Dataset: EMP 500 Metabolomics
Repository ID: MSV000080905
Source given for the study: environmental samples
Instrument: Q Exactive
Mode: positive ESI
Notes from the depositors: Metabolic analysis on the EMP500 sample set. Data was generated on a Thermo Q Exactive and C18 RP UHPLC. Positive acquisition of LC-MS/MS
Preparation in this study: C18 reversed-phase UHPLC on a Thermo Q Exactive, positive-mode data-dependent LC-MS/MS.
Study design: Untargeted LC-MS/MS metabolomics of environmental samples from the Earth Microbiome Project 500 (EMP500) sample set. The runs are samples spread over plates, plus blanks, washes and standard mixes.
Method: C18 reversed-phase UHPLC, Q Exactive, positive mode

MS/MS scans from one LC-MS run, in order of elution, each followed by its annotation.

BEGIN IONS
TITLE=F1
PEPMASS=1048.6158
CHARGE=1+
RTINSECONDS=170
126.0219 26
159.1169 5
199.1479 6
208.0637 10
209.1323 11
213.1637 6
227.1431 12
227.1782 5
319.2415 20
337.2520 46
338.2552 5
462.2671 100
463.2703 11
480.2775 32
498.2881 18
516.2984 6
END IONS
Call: Composition C52H94N3O14S2+; not identified further. Another ion of the same compound would help confirm this.
Annotated peaks: 227.1782: C17H23+; 227.1431: C16H19O+; 213.1637: C16H21+; 208.0637: C7H14NO4S+; 199.1479: C15H19+; 159.1169: C12H15+; 126.0219: C2H8NO3S+

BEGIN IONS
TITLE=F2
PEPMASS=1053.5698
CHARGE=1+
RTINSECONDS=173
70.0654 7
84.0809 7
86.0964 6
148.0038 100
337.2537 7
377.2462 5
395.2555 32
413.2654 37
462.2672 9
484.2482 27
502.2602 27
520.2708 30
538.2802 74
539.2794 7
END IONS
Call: Composition C52H90N2NaO14S2+; not identified further.
Annotated peaks: 86.0964: C5H12N+; 84.0809: C5H10N+; 70.0654: C4H8N+

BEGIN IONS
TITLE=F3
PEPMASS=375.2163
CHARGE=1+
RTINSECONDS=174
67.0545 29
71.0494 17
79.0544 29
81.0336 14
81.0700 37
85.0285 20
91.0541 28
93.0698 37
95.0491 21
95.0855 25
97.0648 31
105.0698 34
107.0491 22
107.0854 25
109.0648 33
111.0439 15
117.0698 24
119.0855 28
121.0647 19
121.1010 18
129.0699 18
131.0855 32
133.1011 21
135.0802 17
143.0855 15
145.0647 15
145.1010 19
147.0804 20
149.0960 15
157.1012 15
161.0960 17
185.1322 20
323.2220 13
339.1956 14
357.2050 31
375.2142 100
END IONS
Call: Composition C22H31O5+; not identified further.
Annotated peaks: 375.2142: precursor; 357.2050: C22H29O4+ (H2O lost); 339.1956: C22H27O3+ (2 H2O lost); 185.1322: C14H17+; 161.0960: C11H13O+; 157.1012: C12H13+; 149.0960: C10H13O+; 147.0804: C10H11O+; 145.1010: C11H13+; 145.0647: C10H9O+; 143.0855: C11H11+; 135.0802: C9H11O+; 133.1011: C10H13+; 131.0855: C10H11+; 129.0699: C10H9+; 121.1010: C9H13+; 121.0647: C8H9O+; 119.0855: C9H11+; 117.0698: C9H9+; 111.0439: C6H7O2+; 109.0648: C7H9O+; 107.0854: C8H11+; 107.0491: C7H7O+; 105.0698: C8H9+; 97.0648: C6H9O+; 95.0855: C7H11+; 95.0491: C6H7O+; 93.0698: C7H9+; 91.0541: C7H7+; 85.0285: C4H5O2+; 81.0700: C6H9+; 81.0336: C5H5O+; 79.0544: C6H7+; 71.0494: C4H7O+; 67.0545: C5H7+

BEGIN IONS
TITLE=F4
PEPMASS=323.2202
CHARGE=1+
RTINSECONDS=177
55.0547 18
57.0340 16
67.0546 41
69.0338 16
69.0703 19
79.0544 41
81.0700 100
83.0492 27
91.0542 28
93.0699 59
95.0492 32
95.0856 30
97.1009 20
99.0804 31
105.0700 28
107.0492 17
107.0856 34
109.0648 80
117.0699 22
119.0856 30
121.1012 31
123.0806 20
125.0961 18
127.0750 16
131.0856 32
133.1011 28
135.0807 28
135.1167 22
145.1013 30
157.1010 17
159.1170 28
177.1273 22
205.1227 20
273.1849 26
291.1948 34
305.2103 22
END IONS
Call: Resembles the [M+H-H2O]+ spectrum of FA 18:3;O2 (m/z 293.2111); the precursor differs by +CH2O. 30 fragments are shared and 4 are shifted. Ion formula C19H31O4+. Treat the relationship as a lead only.
Annotated peaks: 305.2103: C19H29O3+ (H2O lost); 177.1273: C12H17O+; 159.1170: C12H15+; 157.1010: C12H13+; 145.1013: C11H13+; 135.1167: C10H15+; 135.0807: C9H11O+; 133.1011: C10H13+; 131.0856: C10H11+; 127.0750: C7H11O2+; 125.0961: C8H13O+; 123.0806: C8H11O+; 121.1012: C9H13+; 119.0856: C9H11+; 117.0699: C9H9+; 109.0648: C7H9O+; 107.0856: C8H11+; 107.0492: C7H7O+; 105.0700: C8H9+; 99.0804: C6H11O+; 97.1009: C7H13+; 95.0856: C7H11+; 95.0492: C6H7O+; 93.0699: C7H9+; 91.0542: C7H7+; 83.0492: C5H7O+; 81.0700: C6H9+; 79.0544: C6H7+; 69.0703: C5H9+; 69.0338: C4H5O+; 67.0546: C5H7+; 57.0340: C3H5O+; 55.0547: C4H7+

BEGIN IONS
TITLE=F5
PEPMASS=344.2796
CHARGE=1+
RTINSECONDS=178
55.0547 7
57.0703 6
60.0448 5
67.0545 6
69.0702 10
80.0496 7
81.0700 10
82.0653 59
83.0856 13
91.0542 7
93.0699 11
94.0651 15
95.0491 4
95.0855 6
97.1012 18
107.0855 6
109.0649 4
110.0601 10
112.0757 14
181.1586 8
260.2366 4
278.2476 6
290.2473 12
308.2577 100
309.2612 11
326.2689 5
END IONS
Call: Composition C19H38NO4+; not identified further.
Annotated peaks: 326.2689: C19H36NO3+ (H2O lost); 308.2577: C19H34NO2+ (2 H2O lost); 290.2473: C19H32NO+ (3 H2O lost); 278.2476: C18H32NO+ (CH6O3 lost); 260.2366: C18H30N+ (CH8O4 lost); 181.1586: C12H21O+; 112.0757: C6H10NO+; 110.0601: C6H8NO+; 109.0649: C7H9O+; 107.0855: C8H11+; 97.1012: C7H13+; 95.0855: C7H11+; 95.0491: C6H7O+; 94.0651: C6H8N+; 93.0699: C7H9+; 91.0542: C7H7+; 83.0856: C6H11+; 82.0653: C5H8N+; 81.0700: C6H9+; 80.0496: C5H6N+; 69.0702: C5H9+; 67.0545: C5H7+; 60.0448: C2H6NO+; 57.0703: C4H9+; 55.0547: C4H7+

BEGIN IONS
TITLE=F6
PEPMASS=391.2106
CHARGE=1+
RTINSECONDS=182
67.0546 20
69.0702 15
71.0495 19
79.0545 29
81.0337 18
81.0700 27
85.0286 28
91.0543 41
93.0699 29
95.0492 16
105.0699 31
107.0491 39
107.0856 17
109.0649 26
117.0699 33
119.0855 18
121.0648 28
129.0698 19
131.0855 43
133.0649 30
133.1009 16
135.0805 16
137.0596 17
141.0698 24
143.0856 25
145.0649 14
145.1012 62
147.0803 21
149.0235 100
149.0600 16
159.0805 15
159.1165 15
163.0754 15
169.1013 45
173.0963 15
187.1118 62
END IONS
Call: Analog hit: 2(3H)-Furanone, 5-[4-[1-(acetyloxy)-4-oxo-5-[(2Z)-2-penten-1-yl]-2-cyclopenten-1-yl]butyl]dihydro- | CCC=CCC1C(=O)C=CC1(CCCCC1CCC(=O)O1)OC(C)=O | [M+H]+ | delta +42.0106 | +C2H2O. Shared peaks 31, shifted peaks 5. Formula C22H30O6, [M+H]+. Treat the relationship as a lead only.
Annotated peaks: 187.1118: C13H15O+; 173.0963: C12H13O+; 169.1013: C13H13+; 163.0754: C10H11O2+; 159.1165: C12H15+; 159.0805: C11H11O+; 149.0600: C9H9O2+; 147.0803: C10H11O+; 145.1012: C11H13+; 145.0649: C10H9O+; 143.0856: C11H11+; 141.0698: C11H9+; 137.0596: C8H9O2+; 135.0805: C9H11O+; 133.1009: C10H13+; 133.0649: C9H9O+; 131.0855: C10H11+; 129.0698: C10H9+; 121.0648: C8H9O+; 119.0855: C9H11+; 117.0699: C9H9+; 109.0649: C7H9O+; 107.0856: C8H11+; 107.0491: C7H7O+; 105.0699: C8H9+; 95.0492: C6H7O+; 93.0699: C7H9+; 91.0543: C7H7+; 85.0286: C4H5O2+; 81.0700: C6H9+; 79.0545: C6H7+; 71.0495: C4H7O+; 69.0702: C5H9+; 67.0546: C5H7+

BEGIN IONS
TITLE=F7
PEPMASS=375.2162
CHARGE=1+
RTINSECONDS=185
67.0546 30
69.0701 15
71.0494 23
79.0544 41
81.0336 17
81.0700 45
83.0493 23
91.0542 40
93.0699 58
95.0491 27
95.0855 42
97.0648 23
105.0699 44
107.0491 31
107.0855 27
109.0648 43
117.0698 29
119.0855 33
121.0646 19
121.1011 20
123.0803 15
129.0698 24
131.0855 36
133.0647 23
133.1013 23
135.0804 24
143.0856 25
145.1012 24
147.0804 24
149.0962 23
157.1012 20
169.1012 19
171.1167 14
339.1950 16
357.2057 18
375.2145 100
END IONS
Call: Composition C22H31O5+; not identified further.
Annotated peaks: 375.2145: precursor; 357.2057: C22H29O4+ (H2O lost); 339.1950: C22H27O3+ (2 H2O lost); 171.1167: C13H15+; 169.1012: C13H13+; 157.1012: C12H13+; 149.0962: C10H13O+; 147.0804: C10H11O+; 145.1012: C11H13+; 143.0856: C11H11+; 135.0804: C9H11O+; 133.1013: C10H13+; 133.0647: C9H9O+; 131.0855: C10H11+; 129.0698: C10H9+; 123.0803: C8H11O+; 121.1011: C9H13+; 121.0646: C8H9O+; 119.0855: C9H11+; 117.0698: C9H9+; 109.0648: C7H9O+; 107.0855: C8H11+; 107.0491: C7H7O+; 105.0699: C8H9+; 97.0648: C6H9O+; 95.0855: C7H11+; 95.0491: C6H7O+; 93.0699: C7H9+; 91.0542: C7H7+; 83.0493: C5H7O+; 81.0700: C6H9+; 81.0336: C5H5O+; 79.0544: C6H7+; 71.0494: C4H7O+; 69.0701: C5H9+; 67.0546: C5H7+

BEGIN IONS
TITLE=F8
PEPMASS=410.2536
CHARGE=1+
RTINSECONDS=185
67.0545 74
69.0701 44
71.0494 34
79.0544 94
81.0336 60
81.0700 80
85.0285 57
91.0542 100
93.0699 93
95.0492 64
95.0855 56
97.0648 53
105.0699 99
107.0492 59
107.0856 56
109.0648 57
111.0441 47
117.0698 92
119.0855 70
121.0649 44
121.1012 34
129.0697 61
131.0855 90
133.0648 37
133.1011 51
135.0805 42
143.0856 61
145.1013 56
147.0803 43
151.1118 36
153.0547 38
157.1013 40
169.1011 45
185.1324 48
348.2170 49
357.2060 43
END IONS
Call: Composition C22H36NO6+; not identified further.
Annotated peaks: 357.2060: C22H29O4+ (2 H2O + NH3 lost); 348.2170: C20H30NO4+ (C2H6O2 lost); 185.1324: C14H17+; 169.1011: C13H13+; 157.1013: C12H13+; 153.0547: C8H9O3+; 151.1118: C10H15O+; 147.0803: C10H11O+; 145.1013: C11H13+; 143.0856: C11H11+; 135.0805: C9H11O+; 133.1011: C10H13+; 133.0648: C9H9O+; 131.0855: C10H11+; 129.0697: C10H9+; 121.1012: C9H13+; 121.0649: C8H9O+; 119.0855: C9H11+; 117.0698: C9H9+; 111.0441: C6H7O2+; 109.0648: C7H9O+; 107.0856: C8H11+; 107.0492: C7H7O+; 105.0699: C8H9+; 97.0648: C6H9O+; 95.0855: C7H11+; 95.0492: C6H7O+; 93.0699: C7H9+; 91.0542: C7H7+; 85.0285: C4H5O2+; 81.0700: C6H9+; 81.0336: C5H5O+; 79.0544: C6H7+; 71.0494: C4H7O+; 69.0701: C5H9+; 67.0545: C5H7+

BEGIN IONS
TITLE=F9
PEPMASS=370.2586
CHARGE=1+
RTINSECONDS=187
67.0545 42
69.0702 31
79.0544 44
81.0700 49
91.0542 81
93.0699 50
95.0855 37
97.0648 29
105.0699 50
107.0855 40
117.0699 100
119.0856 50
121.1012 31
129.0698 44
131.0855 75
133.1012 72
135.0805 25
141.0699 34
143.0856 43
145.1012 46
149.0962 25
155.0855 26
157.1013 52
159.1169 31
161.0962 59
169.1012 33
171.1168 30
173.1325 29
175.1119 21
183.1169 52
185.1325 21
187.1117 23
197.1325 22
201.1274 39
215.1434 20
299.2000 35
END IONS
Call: C20H36NO5+; most likely C20H32O5 as [M+NH4]+. No structure assigned.
Annotated peaks: 299.2000: C20H27O2+ (H9NO3 lost); 201.1274: C14H17O+; 197.1325: C15H17+; 187.1117: C13H15O+; 185.1325: C14H17+; 183.1169: C14H15+; 175.1119: C12H15O+; 173.1325: C13H17+; 171.1168: C13H15+; 169.1012: C13H13+; 161.0962: C11H13O+; 159.1169: C12H15+; 157.1013: C12H13+; 155.0855: C12H11+; 149.0962: C10H13O+; 145.1012: C11H13+; 143.0856: C11H11+; 141.0699: C11H9+; 135.0805: C9H11O+; 133.1012: C10H13+; 131.0855: C10H11+; 129.0698: C10H9+; 121.1012: C9H13+; 119.0856: C9H11+; 117.0699: C9H9+; 107.0855: C8H11+; 105.0699: C8H9+; 97.0648: C6H9O+; 95.0855: C7H11+; 93.0699: C7H9+; 91.0542: C7H7+; 81.0700: C6H9+; 79.0544: C6H7+; 69.0702: C5H9+; 67.0545: C5H7+

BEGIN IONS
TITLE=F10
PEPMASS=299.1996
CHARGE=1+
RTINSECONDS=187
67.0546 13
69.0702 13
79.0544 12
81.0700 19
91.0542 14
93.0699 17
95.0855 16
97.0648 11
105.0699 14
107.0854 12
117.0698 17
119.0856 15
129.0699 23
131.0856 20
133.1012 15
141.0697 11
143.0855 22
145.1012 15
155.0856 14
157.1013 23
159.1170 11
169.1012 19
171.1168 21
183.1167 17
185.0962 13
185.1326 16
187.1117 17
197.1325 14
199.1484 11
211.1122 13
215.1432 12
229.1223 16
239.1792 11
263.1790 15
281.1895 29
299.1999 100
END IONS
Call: Composition C20H27O2+; not identified further.
Annotated peaks: 299.1999: precursor; 281.1895: C20H25O+ (H2O lost); 263.1790: C20H23+ (2 H2O lost); 239.1792: C18H23+ (C2H4O2 lost); 229.1223: C15H17O2+ (C5H10 lost); 215.1432: C15H19O+ (C5H8O lost); 211.1122: C15H15O+ (C5H12O lost); 199.1484: C15H19+; 197.1325: C15H17+; 187.1117: C13H15O+; 185.1326: C14H17+; 185.0962: C13H13O+; 183.1167: C14H15+; 171.1168: C13H15+; 169.1012: C13H13+; 159.1170: C12H15+; 157.1013: C12H13+; 155.0856: C12H11+; 145.1012: C11H13+; 143.0855: C11H11+; 141.0697: C11H9+; 133.1012: C10H13+; 131.0856: C10H11+; 129.0699: C10H9+; 119.0856: C9H11+; 117.0698: C9H9+; 107.0854: C8H11+; 105.0699: C8H9+; 97.0648: C6H9O+; 95.0855: C7H11+; 93.0699: C7H9+; 91.0542: C7H7+; 81.0700: C6H9+; 79.0544: C6H7+; 69.0702: C5H9+; 67.0546: C5H7+

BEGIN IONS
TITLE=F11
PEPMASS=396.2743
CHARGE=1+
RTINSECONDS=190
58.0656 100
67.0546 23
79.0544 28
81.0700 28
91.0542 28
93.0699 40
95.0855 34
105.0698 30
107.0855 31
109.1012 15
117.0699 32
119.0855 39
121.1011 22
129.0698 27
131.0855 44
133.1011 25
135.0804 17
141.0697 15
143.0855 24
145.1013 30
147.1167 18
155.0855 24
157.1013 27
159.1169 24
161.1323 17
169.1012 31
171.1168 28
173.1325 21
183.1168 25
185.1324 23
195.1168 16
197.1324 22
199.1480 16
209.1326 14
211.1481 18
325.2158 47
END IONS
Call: Composition C22H38NO5+; not identified further.
Annotated peaks: 325.2158: C22H29O2+ (H9NO3 lost); 211.1481: C16H19+; 209.1326: C16H17+; 199.1480: C15H19+; 197.1324: C15H17+; 195.1168: C15H15+; 185.1324: C14H17+; 183.1168: C14H15+; 173.1325: C13H17+; 171.1168: C13H15+; 169.1012: C13H13+; 161.1323: C12H17+; 159.1169: C12H15+; 157.1013: C12H13+; 155.0855: C12H11+; 147.1167: C11H15+; 145.1013: C11H13+; 143.0855: C11H11+; 141.0697: C11H9+; 135.0804: C9H11O+; 133.1011: C10H13+; 131.0855: C10H11+; 129.0698: C10H9+; 121.1011: C9H13+; 119.0855: C9H11+; 117.0699: C9H9+; 109.1012: C8H13+; 107.0855: C8H11+; 105.0698: C8H9+; 95.0855: C7H11+; 93.0699: C7H9+; 91.0542: C7H7+; 81.0700: C6H9+; 79.0544: C6H7+; 67.0546: C5H7+

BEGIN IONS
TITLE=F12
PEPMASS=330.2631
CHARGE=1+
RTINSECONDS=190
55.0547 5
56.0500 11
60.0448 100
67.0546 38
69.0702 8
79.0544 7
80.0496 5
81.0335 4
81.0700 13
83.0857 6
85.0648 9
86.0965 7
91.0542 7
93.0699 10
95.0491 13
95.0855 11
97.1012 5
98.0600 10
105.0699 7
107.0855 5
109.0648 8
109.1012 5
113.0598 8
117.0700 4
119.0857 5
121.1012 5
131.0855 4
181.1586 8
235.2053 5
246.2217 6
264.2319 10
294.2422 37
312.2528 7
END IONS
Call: C18H36NO4+; most likely C18H35NO4 as [M+H]+. No structure assigned.
Annotated peaks: 312.2528: C18H34NO3+ (H2O lost); 294.2422: C18H32NO2+ (2 H2O lost); 264.2319: C17H30NO+ (CH6O3 lost); 246.2217: C17H28N+ (CH8O4 lost); 235.2053: C16H27O+ (C2H9NO3 lost); 181.1586: C12H21O+; 131.0855: C10H11+; 121.1012: C9H13+; 119.0857: C9H11+; 117.0700: C9H9+; 113.0598: C6H9O2+; 109.1012: C8H13+; 109.0648: C7H9O+; 107.0855: C8H11+; 105.0699: C8H9+; 98.0600: C5H8NO+; 97.1012: C7H13+; 95.0855: C7H11+; 95.0491: C6H7O+; 93.0699: C7H9+; 91.0542: C7H7+; 86.0965: C5H12N+; 85.0648: C5H9O+; 83.0857: C6H11+; 81.0700: C6H9+; 81.0335: C5H5O+; 80.0496: C5H6N+; 79.0544: C6H7+; 69.0702: C5H9+; 67.0546: C5H7+; 60.0448: C2H6NO+; 56.0500: C3H6N+; 55.0547: C4H7+
